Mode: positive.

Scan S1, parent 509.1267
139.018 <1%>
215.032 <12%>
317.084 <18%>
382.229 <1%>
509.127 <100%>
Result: Composition C21H26NaO13+; not identified further. Estimated probability 0.96. It comes off at 0.9 min.
Assigned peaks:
  509.127 C21H26NaO13+ (precursor)
  317.084 C11H18NaO9+
  215.032 C10H8NaO4+
Possible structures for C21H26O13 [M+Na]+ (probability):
  Fabiatrin, COc1cc2ccc(=O)oc2cc1OC1OC(COC2OCC(O)C(O)C2O)C(O)C(O)C1O 16%
  Cc1cc(=O)c2c(O)cc(OC3OC(COC4OCC(O)C(O)C4O)C(O)C(O)C3O)cc2o1 13%
  not listed 71%

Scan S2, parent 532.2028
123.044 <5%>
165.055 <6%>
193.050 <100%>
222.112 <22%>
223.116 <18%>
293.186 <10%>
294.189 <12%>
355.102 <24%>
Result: Composition C23H34NO13+; not identified further. Estimated probability 0.95. It comes off at 0.9 min.
Assigned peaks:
  355.102 C16H19O9+
  222.112 C12H16NO3+
  193.050 C10H9O4+
  165.055 C9H9O3+
  123.044 C7H7O2+

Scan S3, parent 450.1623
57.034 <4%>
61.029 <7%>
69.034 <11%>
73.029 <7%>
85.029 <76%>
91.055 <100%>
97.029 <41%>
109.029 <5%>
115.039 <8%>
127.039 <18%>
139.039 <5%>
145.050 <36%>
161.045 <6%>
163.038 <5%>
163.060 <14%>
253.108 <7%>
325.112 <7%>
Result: C18H28NO12+; most likely C18H24O12 as [M+NH4]+. No structure assigned. Estimated probability 0.98. It comes off at 0.9 min.
Assigned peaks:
  325.112 C12H21O10+
  253.108 C13H17O5+
  163.060 C6H11O5+
  163.038 C9H7O3+
  161.045 C6H9O5+
  145.050 C6H9O4+
  139.039 C7H7O3+
  127.039 C6H7O3+
  115.039 C5H7O3+
  109.029 C6H5O2+
  97.029 C5H5O2+
  91.055 C7H7+
  85.029 C4H5O2+
  73.029 C3H5O2+
  69.034 C4H5O+
  61.029 C2H5O2+
  57.034 C3H5O+

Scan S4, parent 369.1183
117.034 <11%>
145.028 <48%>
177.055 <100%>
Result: Formula C17H20O9 ([M+H]+), rings plus double bonds: 8. No structure assigned. It comes off at 1.0 min.
Assigned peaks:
  177.055 C10H9O3+
  145.028 C9H5O2+
  117.034 C8H5O+

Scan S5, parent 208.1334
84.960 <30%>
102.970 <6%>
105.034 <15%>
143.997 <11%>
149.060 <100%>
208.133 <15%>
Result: Composition C12H18NO2+; not identified further. Estimated probability 1.00. It comes off at 1.0 min.
Assigned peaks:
  208.133 C12H18NO2+ (precursor)
  149.060 C9H9O2+
  105.034 C7H5O+

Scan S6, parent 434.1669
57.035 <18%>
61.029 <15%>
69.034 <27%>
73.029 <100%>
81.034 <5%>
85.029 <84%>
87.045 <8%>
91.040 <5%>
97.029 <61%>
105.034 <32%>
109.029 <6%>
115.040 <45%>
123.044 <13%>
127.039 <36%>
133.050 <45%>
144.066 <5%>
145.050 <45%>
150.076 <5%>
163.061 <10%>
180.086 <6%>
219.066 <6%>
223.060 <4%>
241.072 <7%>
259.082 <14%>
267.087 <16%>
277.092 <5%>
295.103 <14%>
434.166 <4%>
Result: Level 3: related to the [M+NH4]+ ion of 2-(4-Methoxyphenyl)ethyl 6-O-alpha-L-arabinopyranosyl-beta-D-glucopyranoside, COc1ccc(CCOC2OC(COC3OCC(O)C(O)C3O)C(O)C(O)C2O)cc1, with -C2H6 (-30.0470 Da). 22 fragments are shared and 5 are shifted. Likely C18H24O11, observed as [M+NH4]+. The scaffold is a hypothesis. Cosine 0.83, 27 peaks. It comes off at 1.0 min.
Assigned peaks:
  434.166 C18H28NO11+ (precursor)
  295.103 C11H19O9+
  277.092 C11H17O8+
  267.087 C13H15O6+
  259.082 C11H15O7+
  241.072 C11H13O6+
  223.060 C11H11O5+
  219.066 C12H11O4+
  180.086 C6H14NO5+
  163.061 C6H11O5+
  150.076 C5H12NO4+
  145.050 C6H9O4+
  133.050 C5H9O4+
  127.039 C6H7O3+
  123.044 C7H7O2+
  115.040 C5H7O3+
  109.029 C6H5O2+
  105.034 C7H5O+
  97.029 C5H5O2+
  87.045 C4H7O2+
  85.029 C4H5O2+
  81.034 C5H5O+
  73.029 C3H5O2+
  69.034 C4H5O+
  61.029 C2H5O2+

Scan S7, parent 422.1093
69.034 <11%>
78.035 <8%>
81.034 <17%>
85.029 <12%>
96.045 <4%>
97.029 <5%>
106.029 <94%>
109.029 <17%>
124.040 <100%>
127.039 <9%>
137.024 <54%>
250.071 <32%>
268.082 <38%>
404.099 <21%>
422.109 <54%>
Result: C19H20NO10+; most likely C19H19NO10 as [M+H]+. No structure assigned. Estimated probability 0.99. It comes off at 1.1 min.
Assigned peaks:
  422.109 C19H20NO10+ (precursor)
  404.099 C19H18NO9+
  268.082 C12H14NO6+
  250.071 C12H12NO5+
  137.024 C7H5O3+
  127.039 C6H7O3+
  124.040 C6H6NO2+
  109.029 C6H5O2+
  106.029 C6H4NO+
  97.029 C5H5O2+
  96.045 C5H6NO+
  85.029 C4H5O2+
  81.034 C5H5O+
  78.035 C5H4N+
  69.034 C4H5O+

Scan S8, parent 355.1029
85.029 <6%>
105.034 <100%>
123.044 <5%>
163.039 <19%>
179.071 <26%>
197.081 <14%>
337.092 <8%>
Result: Composition C16H19O9+; not identified further. Likely class: Organooxygen compounds. Possibly formed in the source. Estimated probability 1.00. It comes off at 1.2 min.
Assigned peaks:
  337.092 C16H17O8+
  197.081 C10H13O4+
  179.071 C10H11O3+
  163.039 C9H7O3+
  123.044 C7H7O2+
  105.034 C7H5O+
  85.029 C4H5O2+

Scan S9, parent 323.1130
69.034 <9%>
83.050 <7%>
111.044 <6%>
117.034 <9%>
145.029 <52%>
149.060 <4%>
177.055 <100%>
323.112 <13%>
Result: Composition C16H19O7+; not identified further. Likely class: Cinnamic acids and derivatives. Estimated probability 1.00. It comes off at 1.3 min.
Assigned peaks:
  323.112 C16H19O7+ (precursor)
  177.055 C10H9O3+
  149.060 C9H9O2+
  145.029 C9H5O2+
  117.034 C8H5O+
  111.044 C6H7O2+
  83.050 C5H7O+
  69.034 C4H5O+

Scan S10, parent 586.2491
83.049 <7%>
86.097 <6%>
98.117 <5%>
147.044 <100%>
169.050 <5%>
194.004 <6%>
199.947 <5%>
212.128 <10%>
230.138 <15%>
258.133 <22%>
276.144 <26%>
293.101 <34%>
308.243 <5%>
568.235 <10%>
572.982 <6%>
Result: C27H40NO13+; most likely C27H39NO13 as [M+H]+. No structure assigned. Likely class: Cinnamic acids and derivatives. Estimated probability 0.94. It comes off at 1.5 min.
Assigned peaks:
  308.243 C15H34NO5+
  293.101 C15H17O6+
  276.144 C12H22NO6+
  258.133 C12H20NO5+
  230.138 C11H20NO4+
  212.128 C11H18NO3+
  169.050 C8H9O4+
  147.044 C9H7O2+
  86.097 C5H12N+
  83.049 C5H7O+

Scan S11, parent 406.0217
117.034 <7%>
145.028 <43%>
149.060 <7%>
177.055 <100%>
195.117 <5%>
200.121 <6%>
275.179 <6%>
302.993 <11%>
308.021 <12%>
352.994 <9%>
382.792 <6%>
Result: Not annotated. It comes off at 1.5 min.

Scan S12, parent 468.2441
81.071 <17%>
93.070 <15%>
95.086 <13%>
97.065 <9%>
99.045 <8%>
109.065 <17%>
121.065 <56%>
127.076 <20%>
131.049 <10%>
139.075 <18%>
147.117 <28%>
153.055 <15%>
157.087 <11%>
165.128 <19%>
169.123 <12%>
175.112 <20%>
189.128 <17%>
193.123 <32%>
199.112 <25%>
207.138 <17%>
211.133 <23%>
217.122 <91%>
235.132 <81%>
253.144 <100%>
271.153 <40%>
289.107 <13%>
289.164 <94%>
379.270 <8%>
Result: C20H38NO11+; most likely C20H34O11 as [M+NH4]+. No structure assigned. Estimated probability 0.97. It comes off at 1.5 min.
Assigned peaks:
  289.164 C14H25O6+
  253.144 C14H21O4+
  235.132 C14H19O3+
  217.122 C14H17O2+
  211.133 C12H19O3+
  207.138 C13H19O2+
  199.112 C14H15O+
  193.123 C12H17O2+
  189.128 C13H17O+
  175.112 C12H15O+
  169.123 C10H17O2+
  165.128 C11H17O+
  157.087 C8H13O3+
  153.055 C8H9O3+
  147.117 C11H15+
  139.075 C8H11O2+
  131.049 C9H7O+
  127.076 C7H11O2+
  121.065 C8H9O+
  109.065 C7H9O+
  99.045 C5H7O2+
  97.065 C6H9O+
  95.086 C7H11+
  93.070 C7H9+
  81.071 C6H9+

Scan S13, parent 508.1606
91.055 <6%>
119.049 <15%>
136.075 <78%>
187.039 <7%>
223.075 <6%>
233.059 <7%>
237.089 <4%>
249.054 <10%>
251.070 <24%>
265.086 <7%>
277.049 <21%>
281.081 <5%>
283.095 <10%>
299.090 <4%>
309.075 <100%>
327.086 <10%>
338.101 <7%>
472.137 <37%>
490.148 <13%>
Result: C27H26NO9+; most likely C27H25NO9 as [M+H]+. No structure assigned. Estimated probability 0.91. It comes off at 1.7 min.
Assigned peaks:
  490.148 C27H24NO8+
  327.086 C18H15O6+
  309.075 C18H13O5+
  281.081 C17H13O4+
  277.049 C17H9O4+
  265.086 C17H13O3+
  251.070 C16H11O3+
  249.054 C16H9O3+
  233.059 C16H9O2+
  223.075 C15H11O2+
  187.039 C11H7O3+
  136.075 C8H10NO+
  119.049 C8H7O+
  91.055 C7H7+

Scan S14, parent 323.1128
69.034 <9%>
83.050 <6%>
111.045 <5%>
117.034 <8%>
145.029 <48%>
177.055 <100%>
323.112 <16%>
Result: Composition C16H19O7+; not identified further. Likely class: Cinnamic acids and derivatives. Estimated probability 1.00. It comes off at 2.0 min.
Assigned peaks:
  323.112 C16H19O7+ (precursor)
  177.055 C10H9O3+
  145.029 C9H5O2+
  117.034 C8H5O+
  111.045 C6H7O2+
  83.050 C5H7O+
  69.034 C4H5O+

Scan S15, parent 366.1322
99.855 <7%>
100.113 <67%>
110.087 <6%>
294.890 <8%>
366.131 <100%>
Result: C19H21NNaO5+; most likely C19H21NO5 as [M+Na]+. No structure assigned. Likely class: Cinnamic acids and derivatives. This ion alone may not settle the call. Estimated probability 0.92. It comes off at 2.0 min.
Assigned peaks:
  366.131 C19H21NNaO5+ (precursor)
  100.113 C6H14N+

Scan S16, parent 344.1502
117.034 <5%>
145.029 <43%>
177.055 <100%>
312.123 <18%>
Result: C19H22NO5+; most likely C19H21NO5 as [M+H]+. No structure assigned. Likely class: Cinnamic acids and derivatives. Estimated probability 0.99. It comes off at 2.0 min.
Assigned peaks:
  312.123 C18H18NO4+
  177.055 C10H9O3+
  145.029 C9H5O2+
  117.034 C8H5O+
Possible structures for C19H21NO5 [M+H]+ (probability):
  COc1cc(C=CC(=O)NCC(OC)c2ccc(O)cc2)ccc1O 46%
  not listed 54%

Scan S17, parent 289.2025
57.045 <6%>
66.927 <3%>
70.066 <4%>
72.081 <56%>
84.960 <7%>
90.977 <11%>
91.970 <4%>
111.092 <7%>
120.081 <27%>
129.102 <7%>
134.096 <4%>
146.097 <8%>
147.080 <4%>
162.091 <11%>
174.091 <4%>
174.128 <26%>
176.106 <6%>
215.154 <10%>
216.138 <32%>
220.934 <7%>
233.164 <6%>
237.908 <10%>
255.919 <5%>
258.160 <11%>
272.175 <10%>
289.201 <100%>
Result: C16H25N4O+ fits the precursor and fragments; [M+H]+ of C16H24N4O. Structure not assigned. It comes off at 2.0 min.
Assigned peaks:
  289.201 C16H25N4O+ (precursor)
  258.160 C15H20N3O+
  215.154 C14H19N2+
  176.106 C9H12N4+•
  174.128 C12H16N+
  174.091 C11H12NO+
  162.091 C10H12NO+
  146.097 C10H12N+
  134.096 C9H12N+
  129.102 C6H13N2O+
  120.081 C8H10N+
  111.092 C6H11N2+
  72.081 C4H10N+
  70.066 C4H8N+
  57.045 C2H5N2+

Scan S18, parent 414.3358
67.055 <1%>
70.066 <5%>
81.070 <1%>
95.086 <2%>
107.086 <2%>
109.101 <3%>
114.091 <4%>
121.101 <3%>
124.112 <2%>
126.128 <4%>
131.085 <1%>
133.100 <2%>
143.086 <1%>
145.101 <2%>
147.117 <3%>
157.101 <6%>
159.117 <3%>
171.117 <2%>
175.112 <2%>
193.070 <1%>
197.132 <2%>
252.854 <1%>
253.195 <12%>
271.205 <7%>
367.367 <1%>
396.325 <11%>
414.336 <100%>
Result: Putatively Solasodine (C27H43NO2, [M+H]+): CC1CCC2(NC1)OC1CC3C4CC=C5CC(O)CCC5(C)C4CCC3(C)C1C2C. (Lipids and lipid-like molecules > Steroids and steroid derivatives). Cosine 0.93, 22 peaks. It comes off at 2.0 min.
Assigned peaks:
  414.336 C27H44NO2+ (precursor)
  253.195 C19H25+
  197.132 C15H17+
  175.112 C12H15O+
  171.117 C13H15+
  159.117 C12H15+
  157.101 C12H13+
  147.117 C11H15+
  145.101 C11H13+
  143.086 C11H11+
  131.085 C10H11+
  126.128 C8H16N+
  124.112 C8H14N+
  121.101 C9H13+
  114.091 C6H12NO+
  109.101 C8H13+
  107.086 C8H11+
  95.086 C7H11+
  81.070 C6H9+
  70.066 C4H8N+

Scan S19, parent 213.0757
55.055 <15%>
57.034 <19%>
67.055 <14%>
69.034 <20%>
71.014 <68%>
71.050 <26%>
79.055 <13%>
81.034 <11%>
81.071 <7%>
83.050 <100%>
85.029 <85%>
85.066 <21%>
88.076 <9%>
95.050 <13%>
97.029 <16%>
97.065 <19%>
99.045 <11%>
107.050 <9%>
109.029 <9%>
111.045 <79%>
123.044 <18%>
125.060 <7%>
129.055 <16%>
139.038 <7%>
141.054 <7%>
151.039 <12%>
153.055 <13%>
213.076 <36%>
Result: Composition C10H13O5+; not identified further. Estimated probability 0.96. It comes off at 2.2 min.
Assigned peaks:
  213.076 C10H13O5+ (precursor)
  153.055 C8H9O3+
  151.039 C8H7O3+
  139.038 C7H7O3+
  129.055 C6H9O3+
  125.060 C7H9O2+
  123.044 C7H7O2+
  111.045 C6H7O2+
  109.029 C6H5O2+
  107.050 C7H7O+
  99.045 C5H7O2+
  97.065 C6H9O+
  97.029 C5H5O2+
  95.050 C6H7O+
  85.066 C5H9O+
  85.029 C4H5O2+
  83.050 C5H7O+
  81.071 C6H9+
  81.034 C5H5O+
  79.055 C6H7+
  71.050 C4H7O+
  71.014 C3H3O2+
  69.034 C4H5O+
  67.055 C5H7+
  57.034 C3H5O+
  55.055 C4H7+

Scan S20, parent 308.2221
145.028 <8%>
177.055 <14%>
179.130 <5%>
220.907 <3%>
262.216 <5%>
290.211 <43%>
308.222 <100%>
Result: C18H30NO3+; most likely C18H29NO3 as [M+H]+. No structure assigned. Estimated probability 0.92. It comes off at 2.3 min.
Assigned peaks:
  308.222 C18H30NO3+ (precursor)
  290.211 C18H28NO2+
  262.216 C17H28NO+
  179.130 C11H17NO+•
  145.028 C9H5O2+

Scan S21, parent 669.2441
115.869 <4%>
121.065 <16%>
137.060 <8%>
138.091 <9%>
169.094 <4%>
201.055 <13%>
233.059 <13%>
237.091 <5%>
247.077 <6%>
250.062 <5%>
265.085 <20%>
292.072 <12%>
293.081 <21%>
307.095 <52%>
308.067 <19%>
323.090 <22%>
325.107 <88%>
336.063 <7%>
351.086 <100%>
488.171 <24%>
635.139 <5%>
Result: C37H37N2O10+; most likely C37H36N2O10 as [M+H]+. No structure assigned. Likely class: 2-arylbenzofuran flavonoids. Estimated probability 0.98. It comes off at 2.5 min.
Assigned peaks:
  488.171 C28H26NO7+
  351.086 C20H15O6+
  325.107 C19H17O5+
  308.067 C18H12O5+•
  293.081 C18H13O4+
  292.072 C18H12O4+•
  237.091 C16H13O2+
  233.059 C16H9O2+
  201.055 C12H9O3+
  138.091 C8H12NO+
  137.060 C8H9O2+
  121.065 C8H9O+
Possible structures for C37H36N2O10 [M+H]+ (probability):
  COc1cc(C2Oc3c(OC)cc(C=CC(=O)NC(Cc4ccc(O)cc4)C(=O)O)cc3C2C(=O)NCCc2ccc(O)cc2)ccc1O (in silico) 14%
  not listed 86%

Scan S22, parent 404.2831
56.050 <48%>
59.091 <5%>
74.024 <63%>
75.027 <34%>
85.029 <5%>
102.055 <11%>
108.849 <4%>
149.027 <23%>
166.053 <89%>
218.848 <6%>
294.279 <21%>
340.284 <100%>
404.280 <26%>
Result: C21H42NO4S+; most likely C21H41NO4S as [M+H]+. No structure assigned. Likely class: Carboxylic acids and derivatives. Estimated probability 1.00. It comes off at 5.1 min.
Assigned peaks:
  404.280 C21H42NO4S+ (precursor)
  340.284 C20H38NO3+
  294.279 C19H36NO+
  166.053 C5H12NO3S+
  149.027 C5H9O3S+
  102.055 C4H8NO2+
  85.029 C4H5O2+
  75.027 C3H7S+
  74.024 C2H4NO2+
  56.050 C3H6N+
Possible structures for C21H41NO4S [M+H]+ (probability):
  2-(hexadecanoylamino)-4-methylsulfinylbutanoic acid, CCCCCCCCCCCCCCCC(=O)NC(CCS(C)=O)C(=O)O (in silico) 16%
  not listed 84%

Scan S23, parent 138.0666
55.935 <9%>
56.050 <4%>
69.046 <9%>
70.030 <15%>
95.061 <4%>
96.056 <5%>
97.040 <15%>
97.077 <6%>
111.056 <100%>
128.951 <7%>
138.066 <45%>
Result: Composition C6H8N3O+; not identified further. Estimated probability 1.00. It comes off at 5.3 min.
Assigned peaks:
  138.066 C6H8N3O+ (precursor)
  111.056 C5H7N2O+
  97.040 C4H5N2O+
  96.056 C4H6N3+
  95.061 C5H7N2+
  70.030 C3H4NO+
  69.046 C3H5N2+
  56.050 C3H6N+

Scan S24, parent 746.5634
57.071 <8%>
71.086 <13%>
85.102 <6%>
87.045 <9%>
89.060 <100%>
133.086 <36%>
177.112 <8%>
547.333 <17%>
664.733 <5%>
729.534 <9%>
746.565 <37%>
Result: C37H80NO13+; most likely C37H76O13 as [M+NH4]+. No structure assigned. Likely class: Organooxygen compounds. Estimated probability 0.93. It comes off at 5.6 min.
Assigned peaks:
  746.565 C37H80NO13+ (precursor)
  547.333 C24H51O13+
  177.112 C8H17O4+
  133.086 C6H13O3+
  89.060 C4H9O2+
  87.045 C4H7O2+
  85.102 C6H13+
  71.086 C5H11+
  57.071 C4H9+
Possible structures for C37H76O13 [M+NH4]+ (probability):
  CCCCCCCCCCCCCOCCOCCOCCOCCOCCOCCOCCOCCOCCOCCOCCOCCO 30%
  CC(C)CCCCCCCCCCOCCOCCOCCOCCOCCOCCOCCOCCOCCOCCOCCOCCO 6%
  not listed 64%

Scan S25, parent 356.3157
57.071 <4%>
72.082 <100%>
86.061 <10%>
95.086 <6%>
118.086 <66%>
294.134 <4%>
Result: C21H42NO3+; most likely C21H41NO3 as [M+H]+. No structure assigned. Likely class: Carboxylic acids and derivatives. Estimated probability 0.98. It comes off at 6.0 min.
Assigned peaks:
  118.086 C5H12NO2+
  95.086 C7H11+
  86.061 C4H8NO+
  72.082 C4H10N+
  57.071 C4H9+
Possible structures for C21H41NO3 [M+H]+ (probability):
  N-Palmitoyl valine, CCCCCCCCCCCCCCCC(=O)NC(C(=O)O)C(C)C 30%
  2-(hexadecanoylamino)pentanoic acid, CCCCCCCCCCCCCCCC(=O)NC(CCC)C(=O)O 4%
  not listed 66%

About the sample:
Organism or sample type: Solanum tuberosum
MS platform: Orbitrap
Extract: methanol with 1% acetic acid
Material: tuber skin (periderm)
